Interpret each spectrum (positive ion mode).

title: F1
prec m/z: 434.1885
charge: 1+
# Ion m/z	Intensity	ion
57.0331	0.064	C3H5O+
61.0280	0.079	C2H5O2+
73.0278	0.043	C3H5O2+
75.0438	0.142	C3H7O2+
85.0280	0.378	C4H5O2+
91.0387	0.481	C3H7O3+
93.0543	0.943	C3H9O3+
97.0279	0.193	C5H5O2+
103.0383	0.062	C4H7O3+
127.0386	0.216	C6H7O3+
145.0492	0.667	C6H9O4+
163.0599	1.000	C6H11O5+
255.1070	0.085	C9H19O8+
END
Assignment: Ion C15H32NO13+, likely [M+NH4]+ of C15H28O13; structure open. Likely class: Glycerolipids. RT 1088 s.
Structure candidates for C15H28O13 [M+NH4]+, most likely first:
- 0.09 OCC(O)COC1OC(COC2OC(CO)C(O)C(O)C2O)C(O)C(O)C1O
- 0.05 OCC1OC(OCC(O)COC2OC(CO)C(O)C(O)C2O)C(O)C(O)C1O
- 0.04 2-(D-glucopyranosyloxy)-3-hydroxypropyl D-galactopyranoside, OCC(COC1OC(CO)C(O)C(O)C1O)OC1OC(CO)C(O)C(O)C1O
- 0.82 something else

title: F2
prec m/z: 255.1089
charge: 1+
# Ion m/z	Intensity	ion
45.0332	0.245	C2H5O+
57.0329	0.545	C3H5O+
61.0279	1.000	C2H5O2+
73.0282	0.538	C3H5O2+
75.0432	0.345	C3H7O2+
84.0800	0.106
85.0282	0.839	C4H5O2+
91.0389	0.808	C3H7O3+
93.0538	0.183	C3H9O3+
97.0279	0.248	C5H5O2+
99.0427	0.098
127.0378	0.178	C6H7O3+
145.0482	0.095	C6H9O4+
238.0385	0.079
END
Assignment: The ion is best explained as C9H19O8+. RT 1093 s.

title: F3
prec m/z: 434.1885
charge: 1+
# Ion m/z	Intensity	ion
85.0277	0.045	C4H5O2+
91.0386	0.053	C3H7O3+
93.0543	0.496	C3H9O3+
145.0492	0.203	C6H9O4+
163.0601	0.693	C6H11O5+
255.1076	1.000	C9H19O8+
325.1127	0.053	C12H21O10+
417.1604	0.049	C15H29O13+
END
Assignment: Ion C15H32NO13+, likely [M+NH4]+ of C15H28O13; structure open. Likely class: Glycerolipids. RT 1088 s.
Structure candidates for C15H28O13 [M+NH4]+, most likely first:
- 0.09 OCC(O)COC1OC(COC2OC(CO)C(O)C(O)C2O)C(O)C(O)C1O
- 0.05 OCC1OC(OCC(O)COC2OC(CO)C(O)C(O)C2O)C(O)C(O)C1O
- 0.04 2-(D-glucopyranosyloxy)-3-hydroxypropyl D-galactopyranoside, OCC(COC1OC(CO)C(O)C(O)C1O)OC1OC(CO)C(O)C(O)C1O
- 0.82 something else

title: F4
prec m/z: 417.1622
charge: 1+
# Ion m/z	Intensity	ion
43.0180	0.121	C2H3O+
45.0321	0.141
57.0330	0.389	C3H5O+
61.0281	1.000	C2H5O2+
69.0333	0.070	C4H5O+
70.0647	0.057
73.0280	0.485	C3H5O2+
75.0439	0.192	C3H7O2+
85.0281	0.919	C4H5O2+
91.0390	0.775	C3H7O3+
93.0541	0.202	C3H9O3+
97.0278	0.323	C5H5O2+
99.0441	0.073	C5H7O2+
115.0394	0.112	C5H7O3+
END
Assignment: Ion C15H29O13+, likely [M+H]+ of C15H28O13; structure open. Likely class: Glycerolipids. RT 1092 s.

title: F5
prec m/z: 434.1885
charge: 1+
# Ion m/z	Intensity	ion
45.0329	0.118	C2H5O+
57.0330	0.309	C3H5O+
61.0280	0.838	C2H5O2+
69.0330	0.050	C4H5O+
73.0278	0.376	C3H5O2+
75.0436	0.222	C3H7O2+
85.0280	0.771	C4H5O2+
91.0387	1.000	C3H7O3+
93.0543	0.236	C3H9O3+
97.0280	0.323	C5H5O2+
99.0436	0.046	C5H7O2+
115.0385	0.053	C5H7O3+
127.0387	0.121	C6H7O3+
145.0492	0.128	C6H9O4+
END
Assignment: Ion C15H32NO13+, likely [M+NH4]+ of C15H28O13; structure open. Likely class: Glycerolipids. RT 1089 s.

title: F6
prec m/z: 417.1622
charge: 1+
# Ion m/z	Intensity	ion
59.0604	0.056
75.0442	0.041	C3H7O2+
85.0273	0.083	C4H5O2+
91.0380	0.103	C3H7O3+
93.0541	1.000	C3H9O3+
97.0273	0.075	C5H5O2+
127.0389	0.062	C6H7O3+
145.0489	0.249	C6H9O4+
163.0595	0.954	C6H11O5+
255.1079	0.419
399.1702	0.073
END
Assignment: Ion C15H29O13+, likely [M+H]+ of C15H28O13; structure open. Likely class: Glycerolipids. RT 1094 s.

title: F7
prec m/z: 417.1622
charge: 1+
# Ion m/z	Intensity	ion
57.0336	0.094	C3H5O+
85.0285	0.074	C4H5O2+
91.0387	0.165	C3H7O3+
93.0545	0.742	C3H9O3+
127.0403	0.128
145.0495	0.326	C6H9O4+
163.0598	1.000	C6H11O5+
236.1110	0.045
255.1077	0.334	C9H19O8+
399.1665	0.070
END
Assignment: Ion C15H29O13+, likely [M+H]+ of C15H28O13; structure open. Likely class: Glycerolipids. RT 1091 s.

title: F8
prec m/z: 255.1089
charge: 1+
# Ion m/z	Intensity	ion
41.0385	0.088	C3H5+
43.0179	0.278	C2H3O+
45.0334	0.723	C2H5O+
57.0329	0.413	C3H5O+
61.0280	1.000	C2H5O2+
69.0319	0.219
73.0276	0.332	C3H5O2+
81.0326	0.060	C5H5O+
84.0819	0.081
85.0279	0.254	C4H5O2+
91.0390	0.046	C3H7O3+
91.0545	0.052	C7H7+
97.0281	0.167	C5H5O2+
END
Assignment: Ion C9H19O8+, likely [M+H]+ of C9H18O8; structure open. RT 1093 s.
Structure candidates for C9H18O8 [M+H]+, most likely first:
- 0.36 OCC(O)COC1OC(CO)C(O)C(O)C1O
- 0.19 2-(alpha-galactosyl)glycerol, OCC(CO)OC1OC(CO)C(O)C(O)C1O
- 0.04 1-O-glyceryl beta-galactofuranoside, OCC(O)COC1OC(C(O)CO)C(O)C1O
- 0.03 2-methoxy-6-(1,2,3-trihydroxypropyl)oxane-3,4,5-triol, COC1OC(C(O)C(O)CO)C(O)C(O)C1O
- 0.38 something else

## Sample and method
Sample origin: Mus musculus
MS platform: Agilent 6545 series quadrupole
Strain: C57BL/6
Mouse group: B
Material: feces
Time: day 9
Project: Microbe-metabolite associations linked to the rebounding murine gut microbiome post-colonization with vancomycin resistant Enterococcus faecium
